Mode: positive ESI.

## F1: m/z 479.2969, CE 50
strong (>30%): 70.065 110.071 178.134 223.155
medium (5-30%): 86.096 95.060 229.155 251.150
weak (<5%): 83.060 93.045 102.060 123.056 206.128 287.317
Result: Fragments: 251.150 C12H19N4O2+, 223.155 C11H19N4O+, 178.134 C10H16N3+, 110.071 C5H8N3+, 95.060 C5H7N2+, 70.065 C4H8N+. Ion formula C23H39N6O5+; adduct and structure open. Likely class: Polypeptides. Retention 5.2 min.

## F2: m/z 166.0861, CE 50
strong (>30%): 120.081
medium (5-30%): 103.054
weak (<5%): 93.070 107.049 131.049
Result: Fragment formulas: 131.049 C9H7O+, 120.081 C8H10N+, 107.049 C7H7O+, 103.054 C8H7+, 93.070 C7H9+. Neutral formula C9H11NO2 ([M+H]+); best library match Phenylalanine, SMILES NC(Cc1ccccc1)C(=O)O. Compound class: Organic acids and derivatives / Carboxylic acids and derivatives. Retention 5.2 min.

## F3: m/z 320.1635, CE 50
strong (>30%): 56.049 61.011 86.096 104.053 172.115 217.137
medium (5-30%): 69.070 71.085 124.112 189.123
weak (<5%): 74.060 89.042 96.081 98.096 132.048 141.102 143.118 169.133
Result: Fragment formulas: 172.115 C9H18NS+, 86.096 C5H12N+. Ion C13H26N3O4S+, likely [M+H]+ of C13H25N3O4S; structure open. Likely class: Carboxylic acids and derivatives. Retention 5.2 min.
Structure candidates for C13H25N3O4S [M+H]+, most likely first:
- Met-Ile-Gly, CCC(C)C(NC(=O)C(N)CCSC)C(=O)NCC(=O)O: 0.35
- Met-Leu-Gly, CSCCC(N)C(=O)NC(CC(C)C)C(=O)NCC(=O)O: 0.08
- not listed: 0.57

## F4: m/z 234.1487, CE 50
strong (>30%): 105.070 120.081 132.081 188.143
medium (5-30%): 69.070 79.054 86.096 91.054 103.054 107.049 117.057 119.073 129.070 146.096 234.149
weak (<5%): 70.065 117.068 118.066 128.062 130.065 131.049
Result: Peaks explained: 188.143 C13H18N+, 132.081 C9H10N+, 120.081 C8H10N+, 105.070 C8H9+, 103.054 C8H7+, 86.096 C5H12N+. Ion formula C14H20NO2+; adduct and structure open. Retention 5.2 min.

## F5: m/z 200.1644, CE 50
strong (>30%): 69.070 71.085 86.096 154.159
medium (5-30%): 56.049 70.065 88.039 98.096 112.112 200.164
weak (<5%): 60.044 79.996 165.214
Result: Fragment formulas: 154.159 C10H20N+, 86.096 C5H12N+, 71.085 C5H11+, 69.070 C5H9+. Ion C11H22NO2+, likely [M+H]+ of C11H21NO2; structure open. Retention 5.2 min.

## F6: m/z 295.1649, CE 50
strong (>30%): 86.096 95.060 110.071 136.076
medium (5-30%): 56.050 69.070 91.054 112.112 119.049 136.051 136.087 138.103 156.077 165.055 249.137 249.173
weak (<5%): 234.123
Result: Main product ions: 136.076 C8H10NO+, 119.049 C8H7O+, 112.112 C7H14N+, 95.060 C5H7N2+, 91.054 C7H7+, 86.096 C5H12N+. [M+H]+ of C15H22N2O4: H-Leu-Tyr-OH, CC(C)CC(N)C(=O)NC(Cc1ccc(O)cc1)C(=O)O, or an isomer much like it. Likely class: Carboxylic acids and derivatives. Retention 5.2 min.
Structure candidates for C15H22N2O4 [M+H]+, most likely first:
- H-Leu-Tyr-OH, CC(C)CC(N)C(=O)NC(Cc1ccc(O)cc1)C(=O)O: 0.29
- Ile-Tyr, CCC(C)C(N)C(=O)NC(Cc1ccc(O)cc1)C(=O)O: 0.14
- not listed: 0.57

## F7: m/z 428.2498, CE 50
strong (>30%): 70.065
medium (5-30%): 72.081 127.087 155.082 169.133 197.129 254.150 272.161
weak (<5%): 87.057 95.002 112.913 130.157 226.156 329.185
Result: Fragment formulas: 169.133 C9H17N2O+, 127.087 C6H11N2O+, 72.081 C4H10N+, 70.065 C4H8N+. Ion C19H34N5O6+, likely [M+H]+ of C19H33N5O6; structure open. Likely class: Polypeptides. Retention 5.2 min.
Structure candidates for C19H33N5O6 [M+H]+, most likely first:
- CC(C)C(N)C(=O)NCC(=O)N1CCCC1C(=O)NC(C(=O)NCC(=O)O)C(C)C (in silico): 0.15
- CC(C)C(N)C(=O)N1CCCC1C(=O)NCC(=O)NC(C(=O)NCC(=O)O)C(C)C: 0.10
- not listed: 0.75

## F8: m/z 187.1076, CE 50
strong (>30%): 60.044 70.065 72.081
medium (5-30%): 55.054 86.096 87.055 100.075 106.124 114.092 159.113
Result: Main product ions: 114.092 C6H12NO+, 86.096 C5H12N+, 72.081 C4H10N+, 70.065 C4H8N+, 60.044 C2H6NO+, 55.054 C4H7+. Ion formula C8H15N2O3+; adduct and structure open. Likely class: Carboxylic acids and derivatives. Possibly formed in the source. Retention 5.2 min.

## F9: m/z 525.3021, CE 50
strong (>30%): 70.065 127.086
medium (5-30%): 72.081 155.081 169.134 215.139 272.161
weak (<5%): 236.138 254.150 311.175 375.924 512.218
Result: Main product ions: 215.139 C10H19N2O3+, 169.134 C9H17N2O+, 155.081 C7H11N2O2+, 127.086 C6H11N2O+, 72.081 C4H10N+, 70.065 C4H8N+. Ion formula C24H41N6O7+; adduct and structure open. Likely class: Polypeptides. Retention 5.2 min.

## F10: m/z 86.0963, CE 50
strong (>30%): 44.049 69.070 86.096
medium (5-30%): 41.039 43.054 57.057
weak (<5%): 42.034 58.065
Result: Assigned ions: 69.070 C5H9+, 58.065 C3H8N+, 44.049 C2H6N+, 43.054 C3H7+, 42.034 C2H4N+, 41.039 C3H5+. Ion formula C5H12N+; adduct and structure open. Possibly formed in the source. Retention 5.2 min.

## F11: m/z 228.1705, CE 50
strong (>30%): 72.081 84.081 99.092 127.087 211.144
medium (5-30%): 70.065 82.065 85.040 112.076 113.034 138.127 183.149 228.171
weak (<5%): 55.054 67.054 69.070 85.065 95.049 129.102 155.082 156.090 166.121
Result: Fragment formulas: 211.144 C11H19N2O2+, 127.087 C6H11N2O+, 84.081 C5H10N+. Ion formula C11H22N3O2+; adduct and structure open. Likely class: Carboxylic acids and derivatives. Retention 5.2 min.

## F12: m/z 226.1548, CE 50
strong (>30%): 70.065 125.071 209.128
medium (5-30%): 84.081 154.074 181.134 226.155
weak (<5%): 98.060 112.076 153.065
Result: Ion C11H20N3O2+, likely [M+H]+ of C11H19N3O2; structure open. Likely class: Carboxylic acids and derivatives. Retention 5.2 min.
Structure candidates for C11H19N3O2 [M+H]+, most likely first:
- NCCCCC1NC(=O)C2CCCN2C1=O: 0.30
- not listed: 0.70

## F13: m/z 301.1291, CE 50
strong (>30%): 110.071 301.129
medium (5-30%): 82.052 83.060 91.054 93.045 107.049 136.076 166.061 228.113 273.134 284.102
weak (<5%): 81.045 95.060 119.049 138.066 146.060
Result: Peaks explained: 228.113 C13H14N3O+, 136.076 C8H10NO+, 110.071 C5H8N3+, 83.060 C4H7N2+. Ion C15H17N4O3+, likely [M+H]+ of C15H16N4O3; structure open. Likely class: Carboxylic acids and derivatives. Retention 5.2 min.
Structure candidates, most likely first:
- O=C1NC(Cc2cnc[nH]2)C(=O)NC1Cc1ccc(O)cc1 as [M+H]+ (in silico): 0.19
- YH dipeptide, NC(Cc1ccc(O)cc1)C(=O)NC(Cc1cnc[nH]1)C(=O)O as [M+H-H2O]+: 0.05
- not listed: 0.76

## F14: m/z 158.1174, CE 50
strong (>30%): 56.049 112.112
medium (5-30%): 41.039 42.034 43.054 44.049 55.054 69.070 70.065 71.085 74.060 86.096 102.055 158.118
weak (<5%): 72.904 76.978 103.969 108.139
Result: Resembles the [M+H]+ spectrum of Azepane-2-carboxylic acid (O=C(O)C1CCCCCN1, m/z 144.1019); the precursor differs by +CH2. Likely C8H15NO2, observed as [M+H]+. The formula is firmer than the structure. Retention 5.2 min.

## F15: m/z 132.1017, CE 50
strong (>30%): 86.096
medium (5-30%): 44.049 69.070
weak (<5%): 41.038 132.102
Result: Main product ions: 86.096 C5H12N+, 69.070 C5H9+, 44.049 C2H6N+, 41.038 C3H5+. Level 3: C6H13NO2 | [M+H]+ | Leucine or isomer | CC(C)CC(N)C(=O)O The isomer Norleucine (CCCCC(N)C(=O)O) fits about as well. Class: Organic acids and derivatives / Carboxylic acids and derivatives. Retention 5.3 min.

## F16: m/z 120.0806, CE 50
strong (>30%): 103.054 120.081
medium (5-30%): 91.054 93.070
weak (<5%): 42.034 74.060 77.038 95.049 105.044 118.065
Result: Assigned ions: 103.054 C8H7+, 93.070 C7H9+. Ion formula C8H10N+; adduct and structure open. Retention 5.3 min.

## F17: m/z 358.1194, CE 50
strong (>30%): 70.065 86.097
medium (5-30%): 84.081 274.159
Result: Ion C13H25KN3O4S+, likely [M+K]+ of C13H25N3O4S; structure open. Likely class: Carboxylic acids and derivatives. Another ion of the same compound would help confirm this. Retention 5.3 min.

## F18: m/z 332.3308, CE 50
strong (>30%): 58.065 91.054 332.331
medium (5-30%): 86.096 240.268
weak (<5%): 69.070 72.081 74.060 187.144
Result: Peaks explained: 240.268 C16H34N+, 91.054 C7H7+, 86.096 C5H12N+, 58.065 C3H8N+. Ion formula C23H42N+; adduct and structure open. Likely class: Benzene and substituted derivatives. Retention 5.3 min.

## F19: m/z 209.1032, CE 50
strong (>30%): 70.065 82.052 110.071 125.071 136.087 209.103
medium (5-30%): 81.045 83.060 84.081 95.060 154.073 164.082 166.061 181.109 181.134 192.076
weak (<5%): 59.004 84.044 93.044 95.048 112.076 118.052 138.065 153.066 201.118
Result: Assigned ions: 136.087 C7H10N3+, 125.071 C6H9N2O+, 110.071 C5H8N3+, 70.065 C4H8N+. Ion formula C9H13N4O2+; adduct and structure open. Likely class: Carboxylic acids and derivatives. Retention 5.3 min.

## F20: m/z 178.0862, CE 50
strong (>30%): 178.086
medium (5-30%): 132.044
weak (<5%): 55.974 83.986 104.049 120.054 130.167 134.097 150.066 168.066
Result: Main product ions: 134.097 C9H12N+, 132.044 C8H6NO+, 104.049 C7H6N+. Ion formula C10H12NO2+; adduct and structure open. Retention 5.3 min.

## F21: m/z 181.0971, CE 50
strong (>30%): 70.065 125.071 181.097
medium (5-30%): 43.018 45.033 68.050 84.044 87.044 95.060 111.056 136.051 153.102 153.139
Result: Assigned ions: 125.071 C6H9N2O+, 70.065 C4H8N+. Ion formula C9H13N2O2+; adduct and structure open. Retention 5.3 min.

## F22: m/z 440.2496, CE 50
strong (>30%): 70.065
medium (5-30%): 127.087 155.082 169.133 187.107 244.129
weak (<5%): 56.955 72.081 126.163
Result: Main product ions: 169.133 C9H17N2O+, 127.087 C6H11N2O+, 70.065 C4H8N+. Ion C20H34N5O6+, likely [M+H]+ of C20H33N5O6; structure open. Likely class: Polypeptides. Retention 5.3 min.
Structure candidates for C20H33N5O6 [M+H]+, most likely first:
- CC(NC(=O)C1CCCN1C(=O)CNC(=O)C(NC(=O)C1CCCN1)C(C)C)C(=O)O (in silico): 0.17
- CC(NC(=O)C1CCCN1C(=O)CNC(=O)C1CCCN1C(=O)C(N)C(C)C)C(=O)O (in silico): 0.03
- not listed: 0.80

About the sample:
MS platform: Thermo Orbitrap Exploris 240
This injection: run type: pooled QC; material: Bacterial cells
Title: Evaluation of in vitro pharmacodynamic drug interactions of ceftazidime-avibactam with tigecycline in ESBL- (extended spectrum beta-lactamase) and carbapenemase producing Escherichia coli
